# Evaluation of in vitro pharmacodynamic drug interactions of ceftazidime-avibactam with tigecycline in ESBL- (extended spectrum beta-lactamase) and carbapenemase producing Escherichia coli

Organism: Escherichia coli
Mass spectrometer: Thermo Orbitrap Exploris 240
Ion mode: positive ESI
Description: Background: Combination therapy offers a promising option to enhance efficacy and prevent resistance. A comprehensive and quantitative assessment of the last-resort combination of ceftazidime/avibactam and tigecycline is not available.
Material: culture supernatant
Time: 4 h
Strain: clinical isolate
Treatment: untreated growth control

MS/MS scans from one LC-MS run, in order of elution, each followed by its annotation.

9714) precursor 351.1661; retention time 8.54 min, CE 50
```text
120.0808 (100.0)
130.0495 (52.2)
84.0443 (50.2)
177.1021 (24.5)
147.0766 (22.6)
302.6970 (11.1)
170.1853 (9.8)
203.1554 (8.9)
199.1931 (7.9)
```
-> Ion C16H23N4O5+, likely [M+H]+ of C16H22N4O5; structure open.
Structure candidates for C16H22N4O5 [M+H]+, most likely first: 15% Gly-Phe-Gln, NCC(=O)NC(Cc1ccccc1)C(=O)NC(CCC(N)=O)C(=O)O; 6% Phe-Gly-Gln, NC(=O)CCC(NC(=O)CNC(=O)C(N)Cc1ccccc1)C(=O)O; 79% none of these

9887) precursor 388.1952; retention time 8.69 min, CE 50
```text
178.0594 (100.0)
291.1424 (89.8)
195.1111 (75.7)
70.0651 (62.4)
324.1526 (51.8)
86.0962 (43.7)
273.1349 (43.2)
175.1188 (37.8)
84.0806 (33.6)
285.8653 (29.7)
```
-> Ion C17H27N5NaO4+, likely [M+Na]+ of C17H27N5O4; structure open.
Structure candidates for C17H27N5O4 [M+Na]+, most likely first: 16% CCC(C)C(N)C(=O)NC(Cc1cnc[nH]1)C(=O)N1CCCC1C(=O)O; 6% CC(C)CC(N)C(=O)NC(Cc1cnc[nH]1)C(=O)N1CCCC1C(=O)O; 78% none of these

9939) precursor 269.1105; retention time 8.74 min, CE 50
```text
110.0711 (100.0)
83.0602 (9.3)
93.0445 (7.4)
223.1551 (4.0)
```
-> Ion C10H18N2NaO5+, likely [M+Na]+ of C10H18N2O5; structure open. Another ion of the same compound would help confirm this.

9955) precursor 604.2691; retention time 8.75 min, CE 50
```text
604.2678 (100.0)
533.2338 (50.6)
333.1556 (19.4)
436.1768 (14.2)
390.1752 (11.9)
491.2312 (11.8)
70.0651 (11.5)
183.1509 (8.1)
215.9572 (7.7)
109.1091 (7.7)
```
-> Ion C25H39N7NaO9+, likely [M+Na]+ of C25H39N7O9; structure open. Likely class: Polypeptides.

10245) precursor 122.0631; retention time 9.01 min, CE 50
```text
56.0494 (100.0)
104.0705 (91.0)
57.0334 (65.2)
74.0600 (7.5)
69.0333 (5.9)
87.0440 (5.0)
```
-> Ion formula C4H12NOS+; adduct and structure open. Another ion of the same compound would help confirm this.

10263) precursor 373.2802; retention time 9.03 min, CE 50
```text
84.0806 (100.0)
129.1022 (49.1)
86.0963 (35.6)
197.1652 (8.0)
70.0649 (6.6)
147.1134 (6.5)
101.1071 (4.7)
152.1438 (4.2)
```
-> Formula C18H36N4O4, ion [M+H]+. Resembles isoleucylisoleucyllysine (CCC(C)C(N)C(=O)NC(C(=O)NC(CCCCN)C(=O)O)C(C)CC) but not peak for peak; possibly an isomer.

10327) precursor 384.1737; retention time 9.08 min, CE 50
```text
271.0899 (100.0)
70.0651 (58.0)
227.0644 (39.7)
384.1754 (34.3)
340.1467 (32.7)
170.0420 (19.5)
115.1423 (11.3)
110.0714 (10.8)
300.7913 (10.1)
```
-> Ion C15H27N3NaO7+, likely [M+Na]+ of C15H27N3O7; structure open.

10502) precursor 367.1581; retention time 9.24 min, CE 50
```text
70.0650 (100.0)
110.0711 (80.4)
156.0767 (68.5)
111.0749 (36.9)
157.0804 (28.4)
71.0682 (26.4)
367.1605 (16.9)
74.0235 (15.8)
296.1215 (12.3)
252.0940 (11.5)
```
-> Ion C14H24N4NaO6+, likely [M+Na]+ of C14H24N4O6; structure open. Another ion of the same compound would help confirm this.
